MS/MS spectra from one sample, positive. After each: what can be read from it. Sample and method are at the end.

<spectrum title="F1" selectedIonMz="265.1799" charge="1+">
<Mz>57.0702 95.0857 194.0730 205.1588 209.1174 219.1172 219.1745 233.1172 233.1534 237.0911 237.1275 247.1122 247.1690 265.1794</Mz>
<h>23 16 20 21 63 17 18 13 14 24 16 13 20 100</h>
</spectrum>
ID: Composition C16H25O3+; not identified further. Confidence 0.98. It comes off at 1098 s.
Fragment ions: m/z 57.0702 C4H9+ | m/z 95.0857 C7H11+ | m/z 205.1588 C14H21O+ | m/z 209.1174 C12H17O3+ | m/z 219.1745 C15H23O+ | m/z 233.1534 C15H21O2+ | m/z 247.1690 C16H23O2+ | m/z 265.1794 precursor

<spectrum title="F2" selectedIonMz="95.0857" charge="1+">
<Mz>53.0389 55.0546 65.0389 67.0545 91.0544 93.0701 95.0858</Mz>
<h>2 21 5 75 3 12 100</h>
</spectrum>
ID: Composition C7H11+; not identified further. Confidence 1.00. It comes off at 1088 s.
Fragment ions: m/z 55.0546 C4H7+ | m/z 65.0389 C5H5+ | m/z 67.0545 C5H7+ | m/z 95.0858 precursor

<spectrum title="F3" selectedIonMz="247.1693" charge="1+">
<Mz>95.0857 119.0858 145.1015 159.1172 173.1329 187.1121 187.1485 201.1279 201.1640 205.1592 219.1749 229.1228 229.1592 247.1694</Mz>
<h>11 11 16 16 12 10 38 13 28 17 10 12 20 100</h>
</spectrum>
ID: Composition C16H23O2+; not identified further. Confidence 0.99. It comes off at 1087 s.
Fragment ions: m/z 95.0857 C7H11+ | m/z 119.0858 C9H11+ | m/z 145.1015 C11H13+ | m/z 159.1172 C12H15+ | m/z 173.1329 C13H17+ | m/z 187.1121 C13H15O+ | m/z 187.1485 C14H19+ | m/z 201.1279 C14H17O+ | m/z 201.1640 C15H21+ | m/z 205.1592 C14H21O+ | m/z 219.1749 C15H23O+ | m/z 229.1592 C16H21O+ | m/z 247.1694 precursor

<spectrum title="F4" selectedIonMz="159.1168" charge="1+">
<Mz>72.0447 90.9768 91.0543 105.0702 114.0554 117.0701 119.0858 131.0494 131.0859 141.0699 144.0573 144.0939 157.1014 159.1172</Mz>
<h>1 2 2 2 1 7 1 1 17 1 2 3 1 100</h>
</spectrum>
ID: Composition C12H15+; not identified further. Confidence 1.00. It comes off at 1080 s.
Fragment ions: m/z 91.0543 C7H7+ | m/z 105.0702 C8H9+ | m/z 117.0701 C9H9+ | m/z 119.0858 C9H11+ | m/z 131.0859 C10H11+ | m/z 144.0939 C11H12+• | m/z 159.1172 precursor

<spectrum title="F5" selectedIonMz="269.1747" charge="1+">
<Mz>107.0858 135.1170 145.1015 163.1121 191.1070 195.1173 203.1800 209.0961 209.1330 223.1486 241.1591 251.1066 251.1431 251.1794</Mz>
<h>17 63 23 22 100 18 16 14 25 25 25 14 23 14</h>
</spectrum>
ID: Composition C15H25O4+; not identified further. This ion alone may not settle the call. Confidence 0.93. It comes off at 1092 s.
Fragment ions: m/z 107.0858 C8H11+ | m/z 135.1170 C10H15+ | m/z 145.1015 C11H13+ | m/z 163.1121 C11H15O+ | m/z 191.1070 C12H15O2+

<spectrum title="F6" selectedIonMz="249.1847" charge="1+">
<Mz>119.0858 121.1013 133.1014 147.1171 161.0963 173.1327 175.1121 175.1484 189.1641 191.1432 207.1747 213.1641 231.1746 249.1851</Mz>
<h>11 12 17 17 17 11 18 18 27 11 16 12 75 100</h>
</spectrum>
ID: Composition C16H25O2+; not identified further. Confidence 1.00. It comes off at 1070 s.
Fragment ions: m/z 119.0858 C9H11+ | m/z 121.1013 C9H13+ | m/z 133.1014 C10H13+ | m/z 147.1171 C11H15+ | m/z 161.0963 C11H13O+ | m/z 173.1327 C13H17+ | m/z 175.1121 C12H15O+ | m/z 175.1484 C13H19+ | m/z 189.1641 C14H21+ | m/z 191.1432 C13H19O+ | m/z 207.1747 C14H23O+ | m/z 213.1641 C16H21+ | m/z 231.1746 C16H23O+ | m/z 249.1851 precursor

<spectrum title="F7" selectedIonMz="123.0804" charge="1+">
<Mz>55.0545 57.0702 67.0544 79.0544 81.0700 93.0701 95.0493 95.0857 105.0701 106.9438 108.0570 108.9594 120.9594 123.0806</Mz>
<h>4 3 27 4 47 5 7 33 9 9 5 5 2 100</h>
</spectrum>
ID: Composition C8H11O+; not identified further. Class: Phenols. Confidence 1.00. It comes off at 1068 s.
Fragment ions: m/z 55.0545 C4H7+ | m/z 57.0702 C4H9+ | m/z 67.0544 C5H7+ | m/z 79.0544 C6H7+ | m/z 81.0700 C6H9+ | m/z 93.0701 C7H9+ | m/z 95.0493 C6H7O+ | m/z 95.0857 C7H11+ | m/z 105.0701 C8H9+ | m/z 108.0570 C7H8O+• | m/z 123.0806 precursor

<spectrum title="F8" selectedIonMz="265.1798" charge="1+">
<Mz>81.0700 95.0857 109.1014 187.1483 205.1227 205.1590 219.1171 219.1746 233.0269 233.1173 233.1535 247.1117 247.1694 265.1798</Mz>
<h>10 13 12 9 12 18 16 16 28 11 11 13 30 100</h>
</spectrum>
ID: Composition C16H25O3+; not identified further. Confidence 1.00. It comes off at 1076 s.
Fragment ions: m/z 81.0700 C6H9+ | m/z 95.0857 C7H11+ | m/z 109.1014 C8H13+ | m/z 187.1483 C14H19+ | m/z 205.1227 C13H17O2+ | m/z 205.1590 C14H21O+ | m/z 219.1746 C15H23O+ | m/z 233.1535 C15H21O2+ | m/z 247.1694 C16H23O2+ | m/z 265.1798 precursor

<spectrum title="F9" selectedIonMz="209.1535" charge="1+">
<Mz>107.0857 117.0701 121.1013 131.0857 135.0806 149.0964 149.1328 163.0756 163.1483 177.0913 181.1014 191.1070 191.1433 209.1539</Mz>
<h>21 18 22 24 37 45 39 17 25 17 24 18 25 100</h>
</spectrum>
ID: Composition C13H21O2+; not identified further. Confidence 1.00. It comes off at 1071 s.
Fragment ions: m/z 107.0857 C8H11+ | m/z 121.1013 C9H13+ | m/z 131.0857 C10H11+ | m/z 135.0806 C9H11O+ | m/z 149.0964 C10H13O+ | m/z 149.1328 C11H17+ | m/z 163.1483 C12H19+ | m/z 191.1433 C13H19O+ | m/z 209.1539 precursor

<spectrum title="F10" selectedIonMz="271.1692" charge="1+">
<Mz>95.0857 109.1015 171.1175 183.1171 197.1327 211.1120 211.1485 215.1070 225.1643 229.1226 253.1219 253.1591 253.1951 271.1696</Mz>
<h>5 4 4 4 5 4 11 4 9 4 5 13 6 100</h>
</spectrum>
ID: Composition C18H23O2+; not identified further. Confidence 1.00. It comes off at 1094 s.
Fragment ions: m/z 95.0857 C7H11+ | m/z 109.1015 C8H13+ | m/z 171.1175 C13H15+ | m/z 183.1171 C14H15+ | m/z 197.1327 C15H17+ | m/z 211.1120 C15H15O+ | m/z 211.1485 C16H19+ | m/z 215.1070 C14H15O2+ | m/z 225.1643 C17H21+ | m/z 229.1226 C15H17O2+ | m/z 253.1591 C18H21O+ | m/z 271.1696 precursor

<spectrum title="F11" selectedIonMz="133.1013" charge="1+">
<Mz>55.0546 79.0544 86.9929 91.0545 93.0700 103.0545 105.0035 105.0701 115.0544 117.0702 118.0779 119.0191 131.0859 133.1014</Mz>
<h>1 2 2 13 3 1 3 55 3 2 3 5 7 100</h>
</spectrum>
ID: Composition C10H13+; not identified further. Confidence 1.00. It comes off at 1078 s.
Fragment ions: m/z 91.0545 C7H7+ | m/z 93.0700 C7H9+ | m/z 105.0701 C8H9+ | m/z 133.1014 precursor

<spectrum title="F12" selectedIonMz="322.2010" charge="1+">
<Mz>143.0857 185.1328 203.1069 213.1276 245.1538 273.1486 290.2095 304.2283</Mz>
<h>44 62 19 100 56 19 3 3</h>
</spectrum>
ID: Composition C18H28NO4+; not identified further. Confidence 1.00. It comes off at 1109 s.
Fragment ions: m/z 143.0857 C11H11+ | m/z 185.1328 C14H17+ | m/z 203.1069 C13H15O2+ | m/z 213.1276 C15H17O+ | m/z 245.1538 C16H21O2+ | m/z 273.1486 C17H21O3+

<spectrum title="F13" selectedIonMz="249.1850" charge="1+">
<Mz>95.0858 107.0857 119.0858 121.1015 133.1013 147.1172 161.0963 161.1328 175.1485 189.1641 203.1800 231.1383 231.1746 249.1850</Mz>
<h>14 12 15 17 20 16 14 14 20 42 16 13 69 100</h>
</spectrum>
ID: Composition C16H25O2+; not identified further. Confidence 1.00. It comes off at 1092 s.
Fragment ions: m/z 95.0858 C7H11+ | m/z 107.0857 C8H11+ | m/z 119.0858 C9H11+ | m/z 121.1015 C9H13+ | m/z 133.1013 C10H13+ | m/z 147.1172 C11H15+ | m/z 161.0963 C11H13O+ | m/z 161.1328 C12H17+ | m/z 175.1485 C13H19+ | m/z 189.1641 C14H21+ | m/z 203.1800 C15H23+ | m/z 231.1746 C16H23O+ | m/z 249.1850 precursor

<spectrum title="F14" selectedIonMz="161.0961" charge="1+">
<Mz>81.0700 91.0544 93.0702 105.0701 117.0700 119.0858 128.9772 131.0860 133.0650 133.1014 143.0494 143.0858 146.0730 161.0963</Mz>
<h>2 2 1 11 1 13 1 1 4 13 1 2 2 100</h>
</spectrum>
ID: Composition C11H13O+; not identified further. Confidence 0.99. It comes off at 1070 s.
Fragment ions: m/z 81.0700 C6H9+ | m/z 91.0544 C7H7+ | m/z 93.0702 C7H9+ | m/z 105.0701 C8H9+ | m/z 117.0700 C9H9+ | m/z 119.0858 C9H11+ | m/z 131.0860 C10H11+ | m/z 133.0650 C9H9O+ | m/z 133.1014 C10H13+ | m/z 143.0858 C11H11+ | m/z 146.0730 C10H10O+• | m/z 161.0963 precursor

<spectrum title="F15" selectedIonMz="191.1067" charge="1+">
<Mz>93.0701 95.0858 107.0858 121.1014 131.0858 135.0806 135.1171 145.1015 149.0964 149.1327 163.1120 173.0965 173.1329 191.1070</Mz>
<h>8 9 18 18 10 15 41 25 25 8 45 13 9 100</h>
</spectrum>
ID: Composition C12H15O2+; not identified further. Confidence 1.00. It comes off at 1093 s.
Fragment ions: m/z 93.0701 C7H9+ | m/z 95.0858 C7H11+ | m/z 107.0858 C8H11+ | m/z 121.1014 C9H13+ | m/z 131.0858 C10H11+ | m/z 135.0806 C9H11O+ | m/z 135.1171 C10H15+ | m/z 145.1015 C11H13+ | m/z 149.0964 C10H13O+ | m/z 163.1120 C11H15O+ | m/z 173.0965 C12H13O+ | m/z 191.1070 precursor

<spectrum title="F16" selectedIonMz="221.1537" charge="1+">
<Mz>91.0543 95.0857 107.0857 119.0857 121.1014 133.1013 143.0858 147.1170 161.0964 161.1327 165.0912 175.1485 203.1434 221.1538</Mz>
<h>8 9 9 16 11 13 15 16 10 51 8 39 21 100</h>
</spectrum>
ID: Composition C14H21O2+; not identified further. Confidence 1.00. It comes off at 1075 s.
Fragment ions: m/z 91.0543 C7H7+ | m/z 95.0857 C7H11+ | m/z 107.0857 C8H11+ | m/z 119.0857 C9H11+ | m/z 121.1014 C9H13+ | m/z 133.1013 C10H13+ | m/z 143.0858 C11H11+ | m/z 147.1170 C11H15+ | m/z 161.0964 C11H13O+ | m/z 161.1327 C12H17+ | m/z 165.0912 C10H13O2+ | m/z 175.1485 C13H19+ | m/z 203.1434 C14H19O+ | m/z 221.1538 precursor

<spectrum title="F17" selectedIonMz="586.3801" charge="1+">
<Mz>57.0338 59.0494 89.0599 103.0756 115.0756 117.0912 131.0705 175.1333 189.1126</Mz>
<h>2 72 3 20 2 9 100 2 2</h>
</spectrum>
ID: C27H56NO12+; most likely C27H52O12 as [M+NH4]+. No structure assigned. Confidence 0.96. It comes off at 1073 s.
Fragment ions: m/z 59.0494 C3H7O+ | m/z 103.0756 C5H11O2+ | m/z 117.0912 C6H13O2+ | m/z 131.0705 C6H11O3+

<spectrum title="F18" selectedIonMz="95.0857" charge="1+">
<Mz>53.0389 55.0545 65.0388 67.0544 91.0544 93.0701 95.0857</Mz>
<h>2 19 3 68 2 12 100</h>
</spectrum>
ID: Composition C7H11+; not identified further. Confidence 1.00. It comes off at 1066 s.
Fragment ions: m/z 55.0545 C4H7+ | m/z 65.0388 C5H5+ | m/z 67.0544 C5H7+ | m/z 95.0857 precursor

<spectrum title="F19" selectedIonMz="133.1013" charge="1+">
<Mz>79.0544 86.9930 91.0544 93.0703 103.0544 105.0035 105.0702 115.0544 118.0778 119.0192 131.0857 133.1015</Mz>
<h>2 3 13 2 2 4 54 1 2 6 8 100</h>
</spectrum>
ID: Composition C10H13+; not identified further. Confidence 1.00. It comes off at 1094 s.
Fragment ions: m/z 79.0544 C6H7+ | m/z 91.0544 C7H7+ | m/z 93.0703 C7H9+ | m/z 103.0544 C8H7+ | m/z 105.0702 C8H9+ | m/z 133.1015 precursor

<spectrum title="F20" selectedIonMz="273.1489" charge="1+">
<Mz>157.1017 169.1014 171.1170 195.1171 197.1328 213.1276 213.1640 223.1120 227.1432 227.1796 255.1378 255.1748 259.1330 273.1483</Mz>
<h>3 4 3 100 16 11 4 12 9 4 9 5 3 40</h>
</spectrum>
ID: Composition C17H21O3+; not identified further. Confidence 1.00. It comes off at 1109 s.
Fragment ions: m/z 195.1171 C15H15+ | m/z 197.1328 C15H17+ | m/z 213.1276 C15H17O+ | m/z 223.1120 C16H15O+ | m/z 227.1432 C16H19O+ | m/z 255.1378 C17H19O2+ | m/z 273.1483 precursor

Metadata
Instrument: Q Exactive HF
Setting: river, Luxembourg monitoring
Material: river surface water
Method: LC-HRMS Q Exactive HF, positive mode
Extract: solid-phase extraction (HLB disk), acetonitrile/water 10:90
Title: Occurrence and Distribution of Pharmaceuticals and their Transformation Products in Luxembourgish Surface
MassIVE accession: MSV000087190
